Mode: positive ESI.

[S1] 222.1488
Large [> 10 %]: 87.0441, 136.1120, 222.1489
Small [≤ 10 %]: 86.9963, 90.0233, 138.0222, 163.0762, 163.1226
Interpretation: Assigned ions: 136.1120 C9H14N+, 87.0441 C4H7O2+. The ion is C13H20NO2+. Retention 1.9 min.

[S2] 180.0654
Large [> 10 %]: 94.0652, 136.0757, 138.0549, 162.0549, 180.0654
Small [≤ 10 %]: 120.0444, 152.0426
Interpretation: The precursor loses H2O (water) to 162.0549, C2H2O (ketene) to 138.0549, CO2 (carbon dioxide) to 136.0757. [M+H]+, C9H9NO3, CC(=O)Nc1ccc(C(=O)O)cc1, 4-Acetamidobenzoic acid [level 2]. Class: Benzenoids > Benzene and substituted derivatives. Retention 1.9 min.

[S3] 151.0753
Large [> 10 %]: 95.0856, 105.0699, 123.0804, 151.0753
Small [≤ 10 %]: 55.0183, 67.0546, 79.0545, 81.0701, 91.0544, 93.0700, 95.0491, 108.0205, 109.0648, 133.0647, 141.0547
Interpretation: Main product ions: 133.0647 C9H9O+, 123.0804 C8H11O+, 109.0648 C7H9O+, 105.0699 C8H9+, 95.0856 C7H11+, 67.0546 C5H7+. The ion is C9H11O2+. Retention 1.9 min.

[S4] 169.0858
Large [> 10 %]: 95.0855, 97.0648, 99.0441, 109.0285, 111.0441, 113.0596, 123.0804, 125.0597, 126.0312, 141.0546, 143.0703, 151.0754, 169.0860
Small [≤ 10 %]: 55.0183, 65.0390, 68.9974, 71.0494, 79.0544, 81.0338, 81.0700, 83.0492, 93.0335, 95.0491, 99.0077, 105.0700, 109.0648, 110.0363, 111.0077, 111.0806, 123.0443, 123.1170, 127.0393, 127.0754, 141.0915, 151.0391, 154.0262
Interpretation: Fragments: 141.0546 C7H9O3+, 125.0597 C7H9O2+, 123.0804 C8H11O+, 111.0441 C6H7O2+, 109.0285 C6H5O2+, 99.0441 C5H7O2+. The ion is C9H13O3+. Retention 1.9 min.

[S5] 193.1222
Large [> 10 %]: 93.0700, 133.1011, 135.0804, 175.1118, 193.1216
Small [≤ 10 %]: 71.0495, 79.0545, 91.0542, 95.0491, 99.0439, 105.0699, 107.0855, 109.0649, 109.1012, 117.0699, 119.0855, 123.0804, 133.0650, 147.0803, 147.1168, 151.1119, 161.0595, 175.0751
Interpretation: Main product ions: 175.1118 C12H15O+, 151.1119 C10H15O+, 135.0804 C9H11O+, 133.1011 C10H13+, 105.0699 C8H9+, 93.0700 C7H9+. The ion is C12H17O2+. Retention 1.9 min.

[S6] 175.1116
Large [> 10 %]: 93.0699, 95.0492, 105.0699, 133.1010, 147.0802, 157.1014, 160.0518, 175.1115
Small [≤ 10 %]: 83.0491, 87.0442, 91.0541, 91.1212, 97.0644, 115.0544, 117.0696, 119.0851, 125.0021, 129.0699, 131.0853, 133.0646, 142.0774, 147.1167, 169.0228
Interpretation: Main product ions: 133.1010 C10H13+, 95.0492 C6H7O+, 93.0699 C7H9+. The ion is C12H15O+. Retention 2.0 min.

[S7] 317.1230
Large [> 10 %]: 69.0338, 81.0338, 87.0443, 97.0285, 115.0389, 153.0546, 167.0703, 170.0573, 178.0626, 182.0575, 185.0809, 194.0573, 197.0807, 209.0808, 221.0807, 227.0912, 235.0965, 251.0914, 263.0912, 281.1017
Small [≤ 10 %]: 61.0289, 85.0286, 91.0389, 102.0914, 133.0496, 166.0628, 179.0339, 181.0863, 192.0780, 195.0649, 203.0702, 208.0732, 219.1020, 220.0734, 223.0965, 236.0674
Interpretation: Peaks explained: 263.0912 C14H15O5+, 209.0808 C11H13O4+, 197.0807 C10H13O4+, 185.0809 C9H13O4+. C14H21O8+; most likely C14H20O8 as [M+H]+. No structure assigned. Retention 2.0 min.

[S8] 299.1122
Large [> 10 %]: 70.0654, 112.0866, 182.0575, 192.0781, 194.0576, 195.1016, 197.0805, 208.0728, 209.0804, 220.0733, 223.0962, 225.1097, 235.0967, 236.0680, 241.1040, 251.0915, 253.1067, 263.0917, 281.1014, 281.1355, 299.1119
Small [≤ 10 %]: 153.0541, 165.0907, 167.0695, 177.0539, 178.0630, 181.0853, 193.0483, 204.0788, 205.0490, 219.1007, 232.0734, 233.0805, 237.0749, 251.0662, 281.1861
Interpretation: Fragments: 251.0915 C13H15O5+, 235.0967 C13H15O4+, 197.0805 C10H13O4+. Ion C14H19O7+; neutral C14H18O7, RDBE 6; structure open. Retention 2.0 min.

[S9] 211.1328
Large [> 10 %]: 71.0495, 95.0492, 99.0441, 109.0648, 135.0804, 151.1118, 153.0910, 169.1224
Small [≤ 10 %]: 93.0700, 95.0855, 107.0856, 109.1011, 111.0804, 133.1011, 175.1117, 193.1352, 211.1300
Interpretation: The ion is C12H19O3+. Retention 2.0 min.

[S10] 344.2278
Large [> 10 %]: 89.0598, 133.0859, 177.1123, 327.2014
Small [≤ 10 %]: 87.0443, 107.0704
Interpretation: Assigned ions: 327.2014 C14H31O8+, 133.0859 C6H13O3+, 89.0598 C4H9O2+. heptaethylene glycol, OCCOCCOCCOCCOCCOCCOCCO; C14H30O8, [M+NH4]+. No standard was run. Class: Organooxygen compounds. Retention 2.0 min.
Structure candidates for C14H30O8 [M+NH4]+, most likely first: heptaethylene glycol, OCCOCCOCCOCCOCCOCCOCCO: 96%; none of these: 4%

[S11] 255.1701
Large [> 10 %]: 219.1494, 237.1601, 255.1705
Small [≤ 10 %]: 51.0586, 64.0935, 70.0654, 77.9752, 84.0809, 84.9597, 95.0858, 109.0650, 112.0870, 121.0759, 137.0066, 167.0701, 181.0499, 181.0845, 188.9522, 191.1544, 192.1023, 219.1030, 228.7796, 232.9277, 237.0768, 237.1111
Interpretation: The ion is C13H23N2O3+. Retention 2.0 min.

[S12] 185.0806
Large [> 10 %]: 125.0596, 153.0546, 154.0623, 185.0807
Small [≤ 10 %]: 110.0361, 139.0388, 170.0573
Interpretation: Assigned ions: 153.0546 C8H9O3+, 139.0388 C7H7O3+, 125.0596 C7H9O2+. [M+H]+, C9H12O4, COc1c(OC)cc(O)cc1OC, 3,4,5-Trimethoxyphenol [level 2] May be an in-source fragment of S7. Retention 2.1 min.

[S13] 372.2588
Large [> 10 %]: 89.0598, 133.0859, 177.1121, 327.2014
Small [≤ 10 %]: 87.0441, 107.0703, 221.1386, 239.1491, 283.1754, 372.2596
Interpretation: Assigned ions: 327.2014 C14H31O8+, 177.1121 C8H17O4+, 133.0859 C6H13O3+, 89.0598 C4H9O2+. C16H38NO8+; most likely C16H34O8 as [M+NH4]+. No structure assigned. Retention 2.1 min.
Structure candidates for C16H34O8 [M+NH4]+, most likely first: CCOCCOCCOCCOCCOCCOCCOCCO: 20%; none of these: 80%

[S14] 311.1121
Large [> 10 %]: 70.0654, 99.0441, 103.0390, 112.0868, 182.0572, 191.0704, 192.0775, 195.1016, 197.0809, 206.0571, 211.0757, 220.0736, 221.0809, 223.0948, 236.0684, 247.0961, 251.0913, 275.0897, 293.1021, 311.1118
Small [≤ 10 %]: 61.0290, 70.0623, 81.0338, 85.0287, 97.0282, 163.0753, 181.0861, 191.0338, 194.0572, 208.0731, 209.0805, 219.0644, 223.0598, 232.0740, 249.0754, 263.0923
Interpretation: Main product ions: 221.0809 C12H13O4+, 197.0809 C10H13O4+, 99.0441 C5H7O2+. Formula only (level 4): C15H18O7, [M+H]+. Retention 2.1 min.

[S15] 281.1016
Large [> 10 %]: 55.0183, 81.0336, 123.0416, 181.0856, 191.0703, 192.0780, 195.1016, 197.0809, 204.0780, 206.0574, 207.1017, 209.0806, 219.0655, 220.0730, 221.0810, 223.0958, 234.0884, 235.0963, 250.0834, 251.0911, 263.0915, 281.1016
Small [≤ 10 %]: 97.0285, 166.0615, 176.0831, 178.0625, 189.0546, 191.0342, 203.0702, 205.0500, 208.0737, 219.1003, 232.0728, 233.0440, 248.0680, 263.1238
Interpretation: Fragment formulas: 263.0915 C14H15O5+, 235.0963 C13H15O4+, 221.0810 C12H13O4+, 209.0806 C11H13O4+, 191.0703 C11H11O3+, 81.0336 C5H5O+. The ion is C14H17O6+. Retention 2.1 min.

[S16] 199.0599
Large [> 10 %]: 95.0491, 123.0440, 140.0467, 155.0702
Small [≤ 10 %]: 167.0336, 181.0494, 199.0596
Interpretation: Neutral losses: CO2 (carbon dioxide) to 155.0702. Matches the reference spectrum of Syringic acid. Formula C9H10O5, ion [M+H]+, structure COc1cc(C(=O)O)cc(OC)c1O. Retention 2.1 min.

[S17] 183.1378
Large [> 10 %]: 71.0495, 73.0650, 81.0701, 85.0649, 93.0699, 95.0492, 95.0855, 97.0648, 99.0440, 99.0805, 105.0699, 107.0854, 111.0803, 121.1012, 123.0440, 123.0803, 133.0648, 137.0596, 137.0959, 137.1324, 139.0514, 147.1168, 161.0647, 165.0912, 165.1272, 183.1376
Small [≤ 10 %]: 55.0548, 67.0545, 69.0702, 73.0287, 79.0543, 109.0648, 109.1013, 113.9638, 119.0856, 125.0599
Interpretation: Assigned ions: 99.0805 C6H11O+, 97.0648 C6H9O+, 71.0495 C4H7O+. The ion is C11H19O2+. Retention 2.1 min.

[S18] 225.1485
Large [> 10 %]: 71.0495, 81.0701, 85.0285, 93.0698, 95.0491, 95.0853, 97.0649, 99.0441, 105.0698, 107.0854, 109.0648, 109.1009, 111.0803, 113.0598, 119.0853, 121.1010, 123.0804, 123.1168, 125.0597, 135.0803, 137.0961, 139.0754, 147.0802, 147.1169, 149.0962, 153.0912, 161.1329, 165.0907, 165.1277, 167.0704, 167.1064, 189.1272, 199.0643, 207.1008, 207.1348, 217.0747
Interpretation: Fragment formulas: 167.0704 C9H11O3+, 125.0597 C7H9O2+, 123.1168 C9H15+, 85.0285 C4H5O2+. The ion is C13H21O3+. Retention 2.1 min.

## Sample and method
Species: Homo sapiens
Instrument: Q Exactive
Preparation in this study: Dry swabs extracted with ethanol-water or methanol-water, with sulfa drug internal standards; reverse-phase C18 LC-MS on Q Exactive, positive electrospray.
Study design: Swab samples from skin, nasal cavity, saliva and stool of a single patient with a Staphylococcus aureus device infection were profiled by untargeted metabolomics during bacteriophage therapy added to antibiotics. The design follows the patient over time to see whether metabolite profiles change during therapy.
Treatment: bacteriophage therapy with antibiotics
Material: feces swab
Extract: ethanol-water (9:1)
Method: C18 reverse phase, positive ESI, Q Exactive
Time: day 20
Clinical group: Staphylococcus aureus device infection
Project: Bacteriophage
Tags: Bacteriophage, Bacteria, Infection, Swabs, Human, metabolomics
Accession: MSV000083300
